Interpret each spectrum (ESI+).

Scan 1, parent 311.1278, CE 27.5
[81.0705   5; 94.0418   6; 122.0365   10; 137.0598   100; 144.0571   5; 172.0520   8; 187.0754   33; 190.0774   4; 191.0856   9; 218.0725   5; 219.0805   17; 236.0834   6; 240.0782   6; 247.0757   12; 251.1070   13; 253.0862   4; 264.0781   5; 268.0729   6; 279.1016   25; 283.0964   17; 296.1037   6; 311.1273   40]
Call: The ion is C19H19O4+. Confidence 1.00.
Peak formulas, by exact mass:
- 311.1273 C19H19O4+ (precursor)
- 283.0964 C17H15O4+ loss of C2H4
- 279.1016 C18H15O3+ loss of CH4O
- 251.1070 C17H15O2+ loss of C2H4O2
- 247.0757 C17H11O2+ loss of C2H8O2
- 219.0805 C16H11O+ loss of C3H8O3
- 191.0856 C15H11+
- 187.0754 C12H11O2+
- 137.0598 C8H9O2+
- 81.0705 C6H9+

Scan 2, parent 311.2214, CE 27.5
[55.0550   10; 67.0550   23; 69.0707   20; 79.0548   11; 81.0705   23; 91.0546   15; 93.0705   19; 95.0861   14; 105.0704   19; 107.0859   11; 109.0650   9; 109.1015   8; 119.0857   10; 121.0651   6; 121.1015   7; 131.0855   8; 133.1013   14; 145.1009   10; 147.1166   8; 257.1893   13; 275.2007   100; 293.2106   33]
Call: The ion is C18H31O4+. Likely class: Fatty Acyls. Confidence 1.00.
Peak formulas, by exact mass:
- 275.2007 C18H27O2+ loss of 2 H2O
- 147.1166 C11H15+
- 145.1009 C11H13+
- 133.1013 C10H13+
- 131.0855 C10H11+
- 121.1015 C9H13+
- 121.0651 C8H9O+
- 119.0857 C9H11+
- 109.1015 C8H13+
- 109.0650 C7H9O+
- 107.0859 C8H11+
- 105.0704 C8H9+
- 95.0861 C7H11+
- 93.0705 C7H9+
- 91.0546 C7H7+
- 81.0705 C6H9+
- 79.0548 C6H7+
- 69.0707 C5H9+
- 67.0550 C5H7+
- 55.0550 C4H7+

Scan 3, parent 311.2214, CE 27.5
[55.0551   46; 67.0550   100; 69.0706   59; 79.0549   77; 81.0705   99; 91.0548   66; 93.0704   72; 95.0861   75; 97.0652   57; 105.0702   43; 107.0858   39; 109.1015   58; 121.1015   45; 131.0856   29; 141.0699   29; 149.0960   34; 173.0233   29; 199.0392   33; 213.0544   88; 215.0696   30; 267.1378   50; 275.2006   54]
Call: The ion is C18H31O4+. Likely class: Fatty Acyls. Confidence 1.00.
Peak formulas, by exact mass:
- 275.2006 C18H27O2+ loss of 2 H2O
- 149.0960 C10H13O+
- 141.0699 C11H9+
- 131.0856 C10H11+
- 121.1015 C9H13+
- 109.1015 C8H13+
- 107.0858 C8H11+
- 105.0702 C8H9+
- 97.0652 C6H9O+
- 95.0861 C7H11+
- 93.0704 C7H9+
- 91.0548 C7H7+
- 81.0705 C6H9+
- 79.0549 C6H7+
- 69.0706 C5H9+
- 67.0550 C5H7+
- 55.0551 C4H7+

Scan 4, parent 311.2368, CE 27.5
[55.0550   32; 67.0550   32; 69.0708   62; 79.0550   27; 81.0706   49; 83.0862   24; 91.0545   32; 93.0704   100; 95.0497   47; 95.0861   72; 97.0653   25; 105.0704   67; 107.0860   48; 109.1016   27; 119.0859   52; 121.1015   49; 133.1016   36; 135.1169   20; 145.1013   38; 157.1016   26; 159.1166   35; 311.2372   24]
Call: The ion is C22H31O+. Confidence 0.99.
Peak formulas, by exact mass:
- 311.2372 C22H31O+ (precursor)
- 159.1166 C12H15+
- 157.1016 C12H13+
- 145.1013 C11H13+
- 135.1169 C10H15+
- 133.1016 C10H13+
- 121.1015 C9H13+
- 119.0859 C9H11+
- 109.1016 C8H13+
- 107.0860 C8H11+
- 105.0704 C8H9+
- 97.0653 C6H9O+
- 95.0861 C7H11+
- 95.0497 C6H7O+
- 93.0704 C7H9+
- 91.0545 C7H7+
- 83.0862 C6H11+
- 81.0706 C6H9+
- 79.0550 C6H7+
- 69.0708 C5H9+
- 67.0550 C5H7+
- 55.0550 C4H7+
Possible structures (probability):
- Desogestrel, C#CC1(O)CCC2C3CCC4=CCCCC4C3C(=C)CC21CC as [M+H]+: 7%
- CC(C=CC=C(C)C1=CC2=C(C)CCCC2(C)CCC1)=CC=O as [M+H]+: 7%
- CC(C=CC=C(C)C1=CC2=C(CCC1)CCCC2(C)C)=CC=O as [M+H]+: 6%
- CC12Cc3cocc3CC1CCC1C2CCC2(C)C1CCC2(C)O as [M+H-H2O]+: 4%
- other: 76%

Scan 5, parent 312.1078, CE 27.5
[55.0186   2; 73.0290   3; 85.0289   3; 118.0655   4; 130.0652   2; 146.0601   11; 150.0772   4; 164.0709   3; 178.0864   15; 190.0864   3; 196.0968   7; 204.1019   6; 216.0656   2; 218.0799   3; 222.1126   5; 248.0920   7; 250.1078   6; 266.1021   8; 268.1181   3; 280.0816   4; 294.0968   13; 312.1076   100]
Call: Ion C14H18NO7+, likely [M+H]+ of C14H17NO7; structure open. Confidence 0.94.
Peak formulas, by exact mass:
- 312.1076 C14H18NO7+ (precursor)
- 280.0816 C13H14NO6+ loss of CH4O
- 268.1181 C13H18NO5+ loss of CO2
- 266.1021 C13H16NO5+ loss of CH2O2
- 250.1078 C13H16NO4+ loss of CH2O3
- 248.0920 C13H14NO4+ loss of CH2O2 + H2O
- 222.1126 C12H16NO3+ loss of C2H2O4
- 216.0656 C12H10NO3+ loss of C2H8O4
- 204.1019 C12H14NO2+
- 196.0968 C10H14NO3+
- 190.0864 C11H12NO2+
- 178.0864 C10H12NO2+
- 164.0709 C9H10NO2+
- 150.0772 C5H12NO4+
- 146.0601 C9H8NO+
- 130.0652 C9H8N+
- 118.0655 C8H8N+
- 85.0289 C4H5O2+
- 73.0290 C3H5O2+
- 55.0186 C3H3O+

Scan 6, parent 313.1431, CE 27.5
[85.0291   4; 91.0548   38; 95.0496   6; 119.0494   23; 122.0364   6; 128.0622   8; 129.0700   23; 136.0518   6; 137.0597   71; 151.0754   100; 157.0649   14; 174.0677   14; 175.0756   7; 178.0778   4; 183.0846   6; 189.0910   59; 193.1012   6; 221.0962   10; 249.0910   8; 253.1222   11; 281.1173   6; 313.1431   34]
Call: Level 3: related to the [M+H-H2O]+ ion of 1-(4-hydroxy-3-methoxyphenyl)-6-methoxy-2,3-dimethyl-3,4-dihydro-1H-naphthalene-2,7-diol, COc1cc(C2c3cc(O)c(OC)cc3CC(C)C2(C)O)ccc1O, with -CH2 (-14.0157 Da). Ion formula C19H21O4+. Treat the relationship as a lead only. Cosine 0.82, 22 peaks.
Peak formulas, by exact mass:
- 313.1431 C19H21O4+ (precursor)
- 189.0910 C12H13O2+
- 175.0756 C11H11O2+
- 174.0677 C11H10O2+•
- 157.0649 C11H9O+
- 151.0754 C9H11O2+
- 137.0597 C8H9O2+
- 129.0700 C10H9+
- 119.0494 C8H7O+
- 91.0548 C7H7+

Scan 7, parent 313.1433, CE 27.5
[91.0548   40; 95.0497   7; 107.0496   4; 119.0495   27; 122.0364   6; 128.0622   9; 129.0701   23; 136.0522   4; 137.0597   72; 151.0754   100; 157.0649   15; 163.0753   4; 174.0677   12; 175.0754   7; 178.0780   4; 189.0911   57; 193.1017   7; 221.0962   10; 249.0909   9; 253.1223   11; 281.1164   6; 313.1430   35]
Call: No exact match. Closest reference: 1-(4-hydroxy-3-methoxyphenyl)-6-methoxy-2,3-dimethyl-3,4-dihydro-1H-naphthalene-2,7-diol, COc1cc(C2c3cc(O)c(OC)cc3CC(C)C2(C)O)ccc1O ([M+H-H2O]+ 327.1591), shifted by -14.0157 (-CH2). That gives C19H21O4+. The link is tentative.
Peak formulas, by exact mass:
- 313.1430 C19H21O4+ (precursor)
- 189.0911 C12H13O2+
- 175.0754 C11H11O2+
- 174.0677 C11H10O2+•
- 157.0649 C11H9O+
- 151.0754 C9H11O2+
- 137.0597 C8H9O2+
- 129.0701 C10H9+
- 119.0495 C8H7O+
- 107.0496 C7H7O+
- 91.0548 C7H7+

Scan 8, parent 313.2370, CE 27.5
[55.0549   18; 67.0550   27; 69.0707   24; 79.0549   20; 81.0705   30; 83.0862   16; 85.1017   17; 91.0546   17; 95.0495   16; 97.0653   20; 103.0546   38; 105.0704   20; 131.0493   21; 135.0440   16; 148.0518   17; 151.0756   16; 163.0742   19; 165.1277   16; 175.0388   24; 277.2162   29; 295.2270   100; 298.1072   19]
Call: The ion is C18H33O4+. Confidence 1.00.
Peak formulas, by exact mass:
- 295.2270 C18H31O3+ loss of H2O
- 277.2162 C18H29O2+ loss of 2 H2O
- 165.1277 C11H17O+
- 151.0756 C9H11O2+
- 135.0440 C8H7O2+
- 131.0493 C9H7O+
- 105.0704 C8H9+
- 103.0546 C8H7+
- 97.0653 C6H9O+
- 95.0495 C6H7O+
- 91.0546 C7H7+
- 85.1017 C6H13+
- 83.0862 C6H11+
- 81.0705 C6H9+
- 79.0549 C6H7+
- 69.0707 C5H9+
- 67.0550 C5H7+
- 55.0549 C4H7+

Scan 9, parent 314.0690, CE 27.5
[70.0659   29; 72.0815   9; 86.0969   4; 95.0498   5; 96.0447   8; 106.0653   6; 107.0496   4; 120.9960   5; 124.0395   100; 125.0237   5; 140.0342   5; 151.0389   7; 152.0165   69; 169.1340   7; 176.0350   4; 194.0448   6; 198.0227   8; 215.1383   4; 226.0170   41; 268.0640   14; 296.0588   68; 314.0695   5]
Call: Ion C13H16NO6S+, likely [M+H]+ of C13H15NO6S; structure open. Confidence 0.84.
Peak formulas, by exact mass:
- 314.0695 C13H16NO6S+ (precursor)
- 296.0588 C13H14NO5S+ loss of H2O
- 268.0640 C12H14NO4S+ loss of CH2O2
- 226.0170 C9H8NO4S+ loss of C4H8O2
- 198.0227 C8H8NO3S+
- 194.0448 C9H8NO4+
- 176.0350 C9H6NO3+
- 152.0165 C7H6NOS+
- 151.0389 C8H7O3+
- 140.0342 C6H6NO3+
- 125.0237 C6H5O3+
- 124.0395 C6H6NO2+
- 120.9960 C3H5O3S+
- 107.0496 C7H7O+
- 106.0653 C7H8N+
- 96.0447 C5H6NO+
- 95.0498 C6H7O+
- 72.0815 C4H10N+
- 70.0659 C4H8N+

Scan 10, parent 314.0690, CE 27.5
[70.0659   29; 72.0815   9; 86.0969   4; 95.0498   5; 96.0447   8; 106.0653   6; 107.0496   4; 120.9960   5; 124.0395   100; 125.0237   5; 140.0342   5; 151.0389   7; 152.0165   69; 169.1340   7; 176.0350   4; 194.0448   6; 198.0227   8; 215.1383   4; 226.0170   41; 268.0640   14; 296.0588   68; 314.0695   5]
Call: Ion C13H16NO6S+, likely [M+H]+ of C13H15NO6S; structure open. Confidence 0.84.
Peak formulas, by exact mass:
- 314.0695 C13H16NO6S+ (precursor)
- 296.0588 C13H14NO5S+ loss of H2O
- 268.0640 C12H14NO4S+ loss of CH2O2
- 226.0170 C9H8NO4S+ loss of C4H8O2
- 198.0227 C8H8NO3S+
- 194.0448 C9H8NO4+
- 176.0350 C9H6NO3+
- 152.0165 C7H6NOS+
- 151.0389 C8H7O3+
- 140.0342 C6H6NO3+
- 125.0237 C6H5O3+
- 124.0395 C6H6NO2+
- 120.9960 C3H5O3S+
- 107.0496 C7H7O+
- 106.0653 C7H8N+
- 96.0447 C5H6NO+
- 95.0498 C6H7O+
- 72.0815 C4H10N+
- 70.0659 C4H8N+

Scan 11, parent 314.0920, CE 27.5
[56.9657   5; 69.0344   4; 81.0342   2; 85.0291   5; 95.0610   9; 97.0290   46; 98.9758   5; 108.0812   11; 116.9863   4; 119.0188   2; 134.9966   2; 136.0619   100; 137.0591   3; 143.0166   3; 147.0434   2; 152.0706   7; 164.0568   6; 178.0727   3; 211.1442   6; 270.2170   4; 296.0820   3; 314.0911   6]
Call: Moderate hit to 5'-Deoxy-5'-(methylsulfinyl)adenosine, CS(=O)CC1OC(n2cnc3c(N)ncnc32)C(O)C1O; C11H15N5O4S as [M+H]+. The formula is firmer than the structure. (Nucleosides, nucleotides, and analogues > 5'-deoxyribonucleosides). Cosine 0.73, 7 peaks.
Peak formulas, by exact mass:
- 314.0911 C11H16N5O4S+ (precursor)
- 178.0727 C7H8N5O+
- 164.0568 C6H6N5O+
- 152.0706 C8H10NO2+
- 143.0166 C6H7O2S+
- 136.0619 C5H6N5+
- 97.0290 C5H5O2+
- 69.0344 C4H5O+

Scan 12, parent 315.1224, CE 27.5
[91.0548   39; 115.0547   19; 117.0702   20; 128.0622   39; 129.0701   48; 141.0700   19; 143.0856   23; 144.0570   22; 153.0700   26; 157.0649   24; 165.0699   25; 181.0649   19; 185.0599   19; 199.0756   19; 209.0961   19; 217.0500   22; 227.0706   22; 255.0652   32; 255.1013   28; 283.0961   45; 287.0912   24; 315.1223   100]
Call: The ion is C18H19O5+. Confidence 0.96.
Peak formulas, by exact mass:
- 315.1223 C18H19O5+ (precursor)
- 287.0912 C16H15O5+ loss of C2H4
- 255.1013 C16H15O3+ loss of C2H4O2
- 255.0652 C15H11O4+ loss of C3H8O
- 227.0706 C14H11O3+ loss of C4H8O2
- 217.0500 C12H9O4+ loss of C6H10O
- 209.0961 C15H13O+
- 199.0756 C13H11O2+
- 185.0599 C12H9O2+
- 181.0649 C13H9O+
- 165.0699 C13H9+
- 157.0649 C11H9O+
- 153.0700 C12H9+
- 144.0570 C10H8O+•
- 143.0856 C11H11+
- 141.0700 C11H9+
- 129.0701 C10H9+
- 128.0622 C10H8+•
- 117.0702 C9H9+
- 115.0547 C9H7+
- 91.0548 C7H7+
Possible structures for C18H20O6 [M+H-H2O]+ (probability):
- Bybetaochlamic acid, CCCC1CC2=C(CC(CC)CC3=C1C(=O)OC3=O)C(=O)OC2=O: 13%
- Oxirapentyn, C=C(C)C#CC12OC1C1OC(C)(C)C(OC(C)=O)CC13OC3C2=O: 12%
- other: 75%

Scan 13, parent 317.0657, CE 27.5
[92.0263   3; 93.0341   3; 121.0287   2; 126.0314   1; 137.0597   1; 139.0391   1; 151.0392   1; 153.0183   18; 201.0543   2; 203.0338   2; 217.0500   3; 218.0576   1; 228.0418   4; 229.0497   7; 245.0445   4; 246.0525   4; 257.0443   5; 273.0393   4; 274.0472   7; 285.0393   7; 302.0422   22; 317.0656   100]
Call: The ion is C16H13O7+. Likely class: Flavonoids. Confidence 1.00.
Peak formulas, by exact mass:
- 317.0656 C16H13O7+ (precursor)
- 302.0422 C15H10O7+•
- 285.0393 C15H9O6+ loss of CH4O
- 274.0472 C14H10O6+•
- 273.0393 C14H9O6+ loss of C2H4O
- 257.0443 C14H9O5+ loss of C2H4O2
- 246.0525 C13H10O5+•
- 245.0445 C13H9O5+ loss of C3H4O2
- 229.0497 C13H9O4+ loss of C3H4O3
- 228.0418 C13H8O4+•
- 217.0500 C12H9O4+
- 203.0338 C11H7O4+
- 201.0543 C12H9O3+
- 153.0183 C7H5O4+
- 151.0392 C8H7O3+
- 139.0391 C7H7O3+
- 137.0597 C8H9O2+
- 121.0287 C7H5O2+
- 93.0341 C6H5O+
- 92.0263 C6H4O+•

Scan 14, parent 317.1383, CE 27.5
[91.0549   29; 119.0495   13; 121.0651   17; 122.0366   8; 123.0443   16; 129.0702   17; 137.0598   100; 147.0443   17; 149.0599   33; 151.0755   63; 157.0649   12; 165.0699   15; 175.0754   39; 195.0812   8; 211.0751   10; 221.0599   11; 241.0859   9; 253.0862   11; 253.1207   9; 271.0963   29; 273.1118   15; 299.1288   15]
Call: Ion C18H21O5+, likely [M+H]+ of C18H20O5; structure open. Confidence 0.94.
Peak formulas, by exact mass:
- 299.1288 C18H19O4+ loss of H2O
- 273.1118 C16H17O4+ loss of C2H4O
- 271.0963 C16H15O4+ loss of C2H6O
- 253.0862 C16H13O3+ loss of C2H8O2
- 241.0859 C15H13O3+ loss of C3H8O2
- 221.0599 C15H9O2+ loss of C3H12O3
- 211.0751 C14H11O2+
- 195.0812 C14H11O+
- 175.0754 C11H11O2+
- 165.0699 C13H9+
- 157.0649 C11H9O+
- 151.0755 C9H11O2+
- 149.0599 C9H9O2+
- 147.0443 C9H7O2+
- 137.0598 C8H9O2+
- 129.0702 C10H9+
- 123.0443 C7H7O2+
- 121.0651 C8H9O+
- 119.0495 C8H7O+
- 91.0549 C7H7+

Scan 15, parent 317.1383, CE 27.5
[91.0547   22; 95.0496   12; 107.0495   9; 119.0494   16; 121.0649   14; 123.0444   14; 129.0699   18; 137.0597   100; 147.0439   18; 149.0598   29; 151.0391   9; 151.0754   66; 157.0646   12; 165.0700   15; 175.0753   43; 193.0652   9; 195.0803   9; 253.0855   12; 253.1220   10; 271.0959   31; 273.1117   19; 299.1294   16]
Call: Ion C18H21O5+, likely [M+H]+ of C18H20O5; structure open. Confidence 0.94.
Peak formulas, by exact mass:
- 299.1294 C18H19O4+ loss of H2O
- 253.1220 C17H17O2+ loss of CH2O2 + H2O
- 253.0855 C16H13O3+ loss of C2H8O2
- 195.0803 C14H11O+
- 175.0753 C11H11O2+
- 165.0700 C13H9+
- 157.0646 C11H9O+
- 151.0754 C9H11O2+
- 151.0391 C8H7O3+
- 149.0598 C9H9O2+
- 147.0439 C9H7O2+
- 137.0597 C8H9O2+
- 129.0699 C10H9+
- 123.0444 C7H7O2+
- 121.0649 C8H9O+
- 119.0494 C8H7O+
- 107.0495 C7H7O+
- 95.0496 C6H7O+
- 91.0547 C7H7+

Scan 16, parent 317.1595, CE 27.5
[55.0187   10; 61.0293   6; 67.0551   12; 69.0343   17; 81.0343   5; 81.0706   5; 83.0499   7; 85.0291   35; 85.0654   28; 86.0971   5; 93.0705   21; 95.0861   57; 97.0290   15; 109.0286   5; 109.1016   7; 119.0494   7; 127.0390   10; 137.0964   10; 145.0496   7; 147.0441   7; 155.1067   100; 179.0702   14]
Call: Ion C15H25O7+, likely [M+H]+ of C15H24O7; structure open. Confidence 0.89.
Peak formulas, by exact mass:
- 155.1067 C9H15O2+
- 147.0441 C9H7O2+
- 145.0496 C6H9O4+
- 137.0964 C9H13O+
- 127.0390 C6H7O3+
- 119.0494 C8H7O+
- 109.1016 C8H13+
- 109.0286 C6H5O2+
- 97.0290 C5H5O2+
- 95.0861 C7H11+
- 93.0705 C7H9+
- 85.0654 C5H9O+
- 85.0291 C4H5O2+
- 83.0499 C5H7O+
- 81.0706 C6H9+
- 81.0343 C5H5O+
- 69.0343 C4H5O+
- 67.0551 C5H7+
- 61.0293 C2H5O2+
- 55.0187 C3H3O+

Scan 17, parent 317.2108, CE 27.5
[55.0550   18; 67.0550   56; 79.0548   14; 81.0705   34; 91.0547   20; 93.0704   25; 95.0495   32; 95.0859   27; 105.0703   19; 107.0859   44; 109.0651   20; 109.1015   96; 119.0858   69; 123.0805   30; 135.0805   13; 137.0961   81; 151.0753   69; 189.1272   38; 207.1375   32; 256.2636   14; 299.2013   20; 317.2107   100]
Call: Ion C20H29O3+, likely [M+H]+ of C20H28O3; structure open. Confidence 0.78.
Peak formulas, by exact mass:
- 317.2107 C20H29O3+ (precursor)
- 299.2013 C20H27O2+ loss of H2O
- 207.1375 C13H19O2+
- 189.1272 C13H17O+
- 151.0753 C9H11O2+
- 137.0961 C9H13O+
- 135.0805 C9H11O+
- 123.0805 C8H11O+
- 119.0858 C9H11+
- 109.1015 C8H13+
- 109.0651 C7H9O+
- 107.0859 C8H11+
- 105.0703 C8H9+
- 95.0859 C7H11+
- 95.0495 C6H7O+
- 93.0704 C7H9+
- 91.0547 C7H7+
- 81.0705 C6H9+
- 79.0548 C6H7+
- 67.0550 C5H7+
- 55.0550 C4H7+
Possible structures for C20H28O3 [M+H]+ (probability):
- hydroxyretinoate, CC(C=CC1=C(C)C(O)CCC1(C)C)=CC=CC(C)=CC(=O)O: 18%
- CC(C=CC1=C(C)C(=O)C(O)CC1(C)C)=CC=CC(C)=CCO: 7%
- CC(C=CC=C(C)C=CC(=O)C1(C)CC(O)CC1(C)C)=CC=O: 5%
- CC(C=CC=C(C)C=CC12OC1(C)CC(O)CC2(C)C)=CC=O (in silico): 3%
- other: 67%

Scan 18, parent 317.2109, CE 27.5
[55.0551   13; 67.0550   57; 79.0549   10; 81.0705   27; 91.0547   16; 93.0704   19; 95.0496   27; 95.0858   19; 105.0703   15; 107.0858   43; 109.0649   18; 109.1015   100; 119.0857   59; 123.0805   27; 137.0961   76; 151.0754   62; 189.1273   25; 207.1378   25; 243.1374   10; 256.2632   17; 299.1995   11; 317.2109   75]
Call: The ion is C20H29O3+. Confidence 1.00.
Peak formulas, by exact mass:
- 317.2109 C20H29O3+ (precursor)
- 207.1378 C13H19O2+
- 189.1273 C13H17O+
- 151.0754 C9H11O2+
- 137.0961 C9H13O+
- 123.0805 C8H11O+
- 119.0857 C9H11+
- 109.1015 C8H13+
- 109.0649 C7H9O+
- 107.0858 C8H11+
- 105.0703 C8H9+
- 95.0858 C7H11+
- 95.0496 C6H7O+
- 93.0704 C7H9+
- 91.0547 C7H7+
- 81.0705 C6H9+
- 79.0549 C6H7+
- 67.0550 C5H7+
- 55.0551 C4H7+

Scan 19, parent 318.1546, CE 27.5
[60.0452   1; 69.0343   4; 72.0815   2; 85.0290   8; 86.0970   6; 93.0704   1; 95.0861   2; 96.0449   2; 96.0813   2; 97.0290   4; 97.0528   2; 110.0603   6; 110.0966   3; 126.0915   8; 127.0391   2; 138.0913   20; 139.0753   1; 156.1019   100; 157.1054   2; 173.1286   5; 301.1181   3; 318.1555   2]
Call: Ion C14H24NO7+, likely [M+H]+ of C14H23NO7; structure open. Confidence 0.97.
Peak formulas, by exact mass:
- 318.1555 C14H24NO7+ (precursor)
- 156.1019 C8H14NO2+
- 138.0913 C8H12NO+
- 126.0915 C7H12NO+
- 110.0603 C6H8NO+
- 86.0970 C5H12N+
- 85.0290 C4H5O2+
- 69.0343 C4H5O+

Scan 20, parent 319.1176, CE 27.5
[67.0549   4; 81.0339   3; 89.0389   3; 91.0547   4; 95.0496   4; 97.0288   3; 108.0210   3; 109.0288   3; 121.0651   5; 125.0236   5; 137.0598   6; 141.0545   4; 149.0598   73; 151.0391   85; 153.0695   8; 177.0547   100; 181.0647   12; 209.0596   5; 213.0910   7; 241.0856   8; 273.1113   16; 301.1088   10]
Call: Ion C17H19O6+, likely [M+H]+ of C17H18O6; structure open. Confidence 0.97.
Peak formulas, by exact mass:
- 241.0856 C15H13O3+ loss of C2H6O3
- 213.0910 C14H13O2+
- 209.0596 C14H9O2+
- 181.0647 C13H9O+
- 177.0547 C10H9O3+
- 153.0695 C12H9+
- 151.0391 C8H7O3+
- 149.0598 C9H9O2+
- 141.0545 C7H9O3+
- 137.0598 C8H9O2+
- 125.0236 C6H5O3+
- 121.0651 C8H9O+
Possible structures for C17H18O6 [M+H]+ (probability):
- COc1cc(C(=O)C(CO)c2ccc(O)c(OC)c2)ccc1O: 41%
- Erone, COc1cc(C(=O)C(CO)Oc2ccccc2OC)ccc1O: 18%
- COc1ccc(C(=O)C(O)Cc2ccc(O)c(OC)c2)c(O)c1: 7%
- COc1ccc(O)c(C(=O)C(CO)c2ccc(OC)c(O)c2)c1: 4%
- other: 30%

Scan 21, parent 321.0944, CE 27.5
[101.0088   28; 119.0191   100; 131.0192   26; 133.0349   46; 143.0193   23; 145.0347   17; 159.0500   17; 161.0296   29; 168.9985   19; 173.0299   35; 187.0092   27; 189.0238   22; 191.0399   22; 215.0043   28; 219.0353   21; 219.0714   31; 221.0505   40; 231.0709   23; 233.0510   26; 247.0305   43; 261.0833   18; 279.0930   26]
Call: No annotation.

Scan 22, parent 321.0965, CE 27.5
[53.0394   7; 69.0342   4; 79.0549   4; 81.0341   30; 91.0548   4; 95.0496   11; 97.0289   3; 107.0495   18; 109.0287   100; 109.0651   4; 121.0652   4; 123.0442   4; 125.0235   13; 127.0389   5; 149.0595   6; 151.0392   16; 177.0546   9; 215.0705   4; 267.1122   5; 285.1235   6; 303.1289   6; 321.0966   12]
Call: Ion C16H17O7+, likely [M+H]+ of C16H16O7; structure open. Confidence 0.82.
Peak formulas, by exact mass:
- 321.0966 C16H17O7+ (precursor)
- 177.0546 C10H9O3+
- 151.0392 C8H7O3+
- 149.0595 C9H9O2+
- 127.0389 C6H7O3+
- 125.0235 C6H5O3+
- 109.0651 C7H9O+
- 109.0287 C6H5O2+
- 107.0495 C7H7O+
- 95.0496 C6H7O+
- 81.0341 C5H5O+
- 79.0549 C6H7+
- 69.0342 C4H5O+
- 53.0394 C4H5+

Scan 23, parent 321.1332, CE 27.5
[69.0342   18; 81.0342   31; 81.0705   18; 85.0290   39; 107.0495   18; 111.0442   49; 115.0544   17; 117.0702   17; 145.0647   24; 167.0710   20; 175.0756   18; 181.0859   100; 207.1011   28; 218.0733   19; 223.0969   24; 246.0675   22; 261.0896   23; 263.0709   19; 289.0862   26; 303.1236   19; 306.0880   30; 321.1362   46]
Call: Ion C17H21O6+, likely [M+H]+ of C17H20O6; structure open. Confidence 0.84.
Peak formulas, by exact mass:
- 321.1362 C17H21O6+ (precursor)
- 303.1236 C17H19O5+ loss of H2O
- 223.0969 C12H15O4+ loss of C5H6O2
- 218.0733 C16H10O+•
- 207.1011 C12H15O3+
- 181.0859 C10H13O3+
- 175.0756 C11H11O2+
- 167.0710 C9H11O3+
- 145.0647 C10H9O+
- 117.0702 C9H9+
- 115.0544 C9H7+
- 111.0442 C6H7O2+
- 107.0495 C7H7O+
- 85.0290 C4H5O2+
- 81.0705 C6H9+
- 81.0342 C5H5O+
- 69.0342 C4H5O+
Possible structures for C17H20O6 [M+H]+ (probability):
- COC1=CC(=O)OC(C=Cc2cc(OC)c(OC)c(OC)c2)C1: 21%
- Oxytropisoflavan b, COc1ccc(C2COC3=CC(=O)CCC3(O)C2)c(O)c1OC: 4%
- COc1cc(C2CC3OC2(CO)C=CC3=O)cc(OC)c1OC (in silico): 3%
- other: 72%

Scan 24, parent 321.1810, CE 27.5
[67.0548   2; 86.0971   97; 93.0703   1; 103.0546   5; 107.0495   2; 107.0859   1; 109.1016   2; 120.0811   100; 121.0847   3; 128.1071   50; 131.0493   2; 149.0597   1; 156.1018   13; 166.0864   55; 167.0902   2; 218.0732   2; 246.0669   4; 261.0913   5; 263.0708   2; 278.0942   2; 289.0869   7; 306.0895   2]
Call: Ion C17H25N2O4+, likely [M+H]+ of C17H24N2O4; structure open. Likely class: Carboxylic acids and derivatives. Confidence 0.98.
Peak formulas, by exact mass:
- 166.0864 C9H12NO2+
- 156.1018 C8H14NO2+
- 128.1071 C7H14NO+
- 120.0811 C8H10N+
- 103.0546 C8H7+
- 86.0971 C5H12N+
Possible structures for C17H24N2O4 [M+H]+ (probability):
- CC(=O)NC(CC(C)C)C(=O)NC(Cc1ccccc1)C(=O)O: 20%
- CCC(C)C(NC(C)=O)C(=O)NC(Cc1ccccc1)C(=O)O (in silico): 16%
- other: 64%

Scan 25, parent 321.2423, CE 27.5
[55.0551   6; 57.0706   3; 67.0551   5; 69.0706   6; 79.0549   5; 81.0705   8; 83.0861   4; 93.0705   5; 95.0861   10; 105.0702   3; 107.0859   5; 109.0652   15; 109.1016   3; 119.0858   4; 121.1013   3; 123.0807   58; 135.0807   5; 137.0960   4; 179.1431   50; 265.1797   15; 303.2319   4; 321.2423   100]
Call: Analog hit: FA 18:2;O | [M+H-H2O]+ | delta +42.0106 | +C2H2O. Ion formula C20H33O3+. The scaffold is a hypothesis.
Peak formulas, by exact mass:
- 321.2423 C20H33O3+ (precursor)
- 303.2319 C20H31O2+ loss of H2O
- 179.1431 C12H19O+
- 137.0960 C9H13O+
- 135.0807 C9H11O+
- 123.0807 C8H11O+
- 121.1013 C9H13+
- 119.0858 C9H11+
- 109.1016 C8H13+
- 109.0652 C7H9O+
- 107.0859 C8H11+
- 105.0702 C8H9+
- 95.0861 C7H11+
- 93.0705 C7H9+
- 83.0861 C6H11+
- 81.0705 C6H9+
- 79.0549 C6H7+
- 69.0706 C5H9+
- 67.0551 C5H7+
- 57.0706 C4H9+
- 55.0551 C4H7+

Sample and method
Source given for the study: Lonicera japonica
Instrument: Q Exactive
Title: Reference metabolome of Lonicera japonica, several tissues, redundant spectra removed
